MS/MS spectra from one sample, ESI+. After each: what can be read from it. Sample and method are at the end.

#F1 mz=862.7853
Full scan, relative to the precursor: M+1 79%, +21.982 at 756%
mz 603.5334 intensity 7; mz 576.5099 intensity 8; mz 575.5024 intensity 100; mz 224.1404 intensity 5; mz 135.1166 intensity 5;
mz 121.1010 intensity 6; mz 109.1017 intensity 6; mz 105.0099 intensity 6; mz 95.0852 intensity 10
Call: Best ion formula, uncertain: C54H104NO6+. Observed at 20.5 min. CE 30.
Peak assignments: 603.5334 = C39H71O4+ | 575.5024 = C37H67O4+ | 135.1166 = C10H15+ | 121.1010 = C9H13+ | 109.1017 = C8H13+ | 95.0852 = C7H11+

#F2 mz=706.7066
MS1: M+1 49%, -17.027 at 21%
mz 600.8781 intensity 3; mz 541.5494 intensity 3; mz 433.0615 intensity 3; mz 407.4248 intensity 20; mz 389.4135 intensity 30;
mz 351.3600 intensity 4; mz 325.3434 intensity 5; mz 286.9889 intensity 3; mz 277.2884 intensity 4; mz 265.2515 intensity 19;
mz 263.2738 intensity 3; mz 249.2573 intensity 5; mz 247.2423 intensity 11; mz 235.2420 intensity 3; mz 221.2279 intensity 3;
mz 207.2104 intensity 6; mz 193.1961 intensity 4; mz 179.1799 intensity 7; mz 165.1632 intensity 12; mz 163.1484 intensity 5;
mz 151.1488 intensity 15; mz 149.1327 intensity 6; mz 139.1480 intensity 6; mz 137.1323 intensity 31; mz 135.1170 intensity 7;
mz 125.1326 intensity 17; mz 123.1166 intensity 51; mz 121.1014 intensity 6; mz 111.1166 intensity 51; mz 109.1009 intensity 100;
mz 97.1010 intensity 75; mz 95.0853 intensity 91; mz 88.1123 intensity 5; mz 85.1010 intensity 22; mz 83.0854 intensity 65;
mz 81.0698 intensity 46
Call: Likely formula C46H88O3 ([M+NH4]+, ion C46H92NO3+). (p = 0.98). Observed at 20.5 min. CE 30.
Peak assignments: 407.4248 = C28H55O+ | 389.4135 = C28H53+ | 265.2515 = C18H33O+ | 249.2573 = C18H33+ | 247.2423 = C18H31+ | 207.2104 = C15H27+ | 179.1799 = C13H23+ | 165.1632 = C12H21+ | 163.1484 = C12H19+ | 151.1488 = C11H19+ | 149.1327 = C11H17+ | 139.1480 = C10H19+ | 137.1323 = C10H17+ | 135.1170 = C10H15+ | 125.1326 = C9H17+ | 123.1166 = C9H15+ | 121.1014 = C9H13+ | 111.1166 = C8H15+ | 109.1009 = C8H13+ | 97.1010 = C7H13+ | 95.0853 = C7H11+ | 85.1010 = C6H13+ | 83.0854 = C6H11+ | 81.0698 = C6H9+

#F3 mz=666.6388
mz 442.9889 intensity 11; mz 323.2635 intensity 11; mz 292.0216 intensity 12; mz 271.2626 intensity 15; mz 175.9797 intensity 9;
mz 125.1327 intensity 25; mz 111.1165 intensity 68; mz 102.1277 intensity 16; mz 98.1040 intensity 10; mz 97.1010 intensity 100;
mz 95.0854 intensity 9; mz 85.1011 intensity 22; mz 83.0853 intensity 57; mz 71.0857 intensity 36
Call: Likely formula C42H80O4 ([M+NH4]+, ion C42H84NO4+). (p = 0.94). Observed at 20.5 min. CE 30.
Peak assignments: 271.2626 = C17H35O2+ | 125.1327 = C9H17+ | 111.1165 = C8H15+ | 97.1010 = C7H13+ | 95.0854 = C7H11+ | 85.1011 = C6H13+ | 83.0853 = C6H11+ | 71.0857 = C5H11+

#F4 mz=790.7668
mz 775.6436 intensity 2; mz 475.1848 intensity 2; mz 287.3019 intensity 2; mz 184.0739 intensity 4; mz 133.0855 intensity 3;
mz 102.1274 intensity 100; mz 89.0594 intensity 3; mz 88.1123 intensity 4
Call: No confident match or formula. Observed at 20.6 min. CE 30.

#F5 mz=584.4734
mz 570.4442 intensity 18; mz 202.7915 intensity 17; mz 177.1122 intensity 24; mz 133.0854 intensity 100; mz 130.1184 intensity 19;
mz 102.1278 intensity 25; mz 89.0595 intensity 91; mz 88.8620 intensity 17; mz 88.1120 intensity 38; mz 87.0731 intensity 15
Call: Composition C30H66NO9+; not identified further. Class: Organooxygen compounds. (p = 0.97). Observed at 20.6 min. CE 30.
Peak assignments: 177.1122 = C8H17O4+ | 133.0854 = C6H13O3+ | 89.0595 = C4H9O2+

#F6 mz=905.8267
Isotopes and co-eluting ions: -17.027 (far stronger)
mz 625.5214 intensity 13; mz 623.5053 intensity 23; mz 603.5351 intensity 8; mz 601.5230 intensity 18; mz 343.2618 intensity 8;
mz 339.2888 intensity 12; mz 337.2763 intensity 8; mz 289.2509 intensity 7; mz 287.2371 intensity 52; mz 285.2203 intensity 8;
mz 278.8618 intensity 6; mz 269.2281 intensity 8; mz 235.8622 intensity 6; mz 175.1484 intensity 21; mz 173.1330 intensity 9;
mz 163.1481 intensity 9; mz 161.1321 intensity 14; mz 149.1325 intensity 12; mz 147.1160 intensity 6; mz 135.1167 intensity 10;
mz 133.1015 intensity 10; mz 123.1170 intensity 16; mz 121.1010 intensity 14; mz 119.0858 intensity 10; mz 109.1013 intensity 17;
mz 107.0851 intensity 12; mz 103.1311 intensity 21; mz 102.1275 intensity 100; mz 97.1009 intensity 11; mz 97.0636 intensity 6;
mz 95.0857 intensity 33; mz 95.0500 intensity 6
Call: Composition C56H109N2O6+; not identified further. This ion alone may not settle the call. (p = 0.93). Observed at 20.6 min. CE 30.
Peak assignments: 603.5351 = C39H71O4+ | 343.2618 = C23H35O2+ | 339.2888 = C21H39O3+ | 287.2371 = C20H31O+ | 285.2203 = C20H29O+ | 175.1484 = C13H19+ | 173.1330 = C13H17+ | 163.1481 = C12H19+ | 161.1321 = C12H17+ | 149.1325 = C11H17+ | 147.1160 = C11H15+ | 135.1167 = C10H15+ | 133.1015 = C10H13+ | 123.1170 = C9H15+ | 121.1010 = C9H13+ | 119.0858 = C9H11+ | 109.1013 = C8H13+ | 107.0851 = C8H11+ | 102.1275 = C6H16N+ | 97.1009 = C7H13+ | 95.0857 = C7H11+

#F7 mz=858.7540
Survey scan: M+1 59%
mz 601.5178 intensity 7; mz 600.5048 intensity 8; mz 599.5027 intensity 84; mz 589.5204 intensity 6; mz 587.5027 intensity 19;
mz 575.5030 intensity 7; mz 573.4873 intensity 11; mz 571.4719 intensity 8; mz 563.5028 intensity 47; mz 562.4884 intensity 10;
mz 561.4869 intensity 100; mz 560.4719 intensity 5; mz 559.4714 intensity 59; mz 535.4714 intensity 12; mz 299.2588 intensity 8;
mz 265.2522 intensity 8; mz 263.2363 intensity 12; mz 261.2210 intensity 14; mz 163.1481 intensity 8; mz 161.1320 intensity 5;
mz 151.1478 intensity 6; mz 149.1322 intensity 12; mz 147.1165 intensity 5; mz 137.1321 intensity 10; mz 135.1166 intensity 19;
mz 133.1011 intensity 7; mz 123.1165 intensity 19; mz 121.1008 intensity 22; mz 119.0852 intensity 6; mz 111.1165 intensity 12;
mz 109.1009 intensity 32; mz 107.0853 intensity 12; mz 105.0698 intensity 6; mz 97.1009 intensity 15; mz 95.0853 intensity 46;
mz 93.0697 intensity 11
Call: Lipid: TG 51:4 (C54H96O6, [M+NH4]+). Sum composition; the individual chains are not resolved. Observed at 20.6 min. CE 30.
Peak assignments: 601.5178 = C39H69O4+ | 599.5027 = C39H67O4+ | 587.5027 = C38H67O4+ | 575.5030 = C37H67O4+ | 573.4873 = C37H65O4+ | 571.4719 = C37H63O4+ | 563.5028 = C36H67O4+ | 561.4869 = C36H65O4+ | 559.4714 = C36H63O4+ | 535.4714 = C34H63O4+ | 265.2522 = C18H33O+ | 263.2363 = C18H31O+ | 261.2210 = C18H29O+ | 163.1481 = C12H19+ | 161.1320 = C12H17+ | 151.1478 = C11H19+ | 149.1322 = C11H17+ | 147.1165 = C11H15+ | 137.1321 = C10H17+ | 135.1166 = C10H15+ | 133.1011 = C10H13+ | 123.1165 = C9H15+ | 121.1008 = C9H13+ | 119.0852 = C9H11+ | 111.1165 = C8H15+ | 109.1009 = C8H13+ | 107.0853 = C8H11+ | 105.0698 = C8H9+ | 97.1009 = C7H13+ | 95.0853 = C7H11+ | 93.0697 = C7H9+

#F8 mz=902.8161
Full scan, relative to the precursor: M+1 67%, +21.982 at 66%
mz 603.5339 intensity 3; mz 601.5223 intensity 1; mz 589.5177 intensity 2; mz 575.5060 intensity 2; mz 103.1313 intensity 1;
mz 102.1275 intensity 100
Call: Composition C57H108NO6+; not identified further. Class: Glycerolipids. (p = 0.94). Observed at 20.6 min. CE 30.

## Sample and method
Sample origin: Caenorhabditis elegans
Acquired on: Thermo Orbitrap ID-X Tribrid
Sample: method: positive mode lipidomics, C18; medium: NGM plates with OP50, 51 mM NaCl; material: whole worms (day 1 adults); time: day 1 adult; genotype: wild type; chromatography: Reversed phase; Thermo Accucore Vanquish C18+ UHPLC (100 x 2.1mm, 1.5um)
Data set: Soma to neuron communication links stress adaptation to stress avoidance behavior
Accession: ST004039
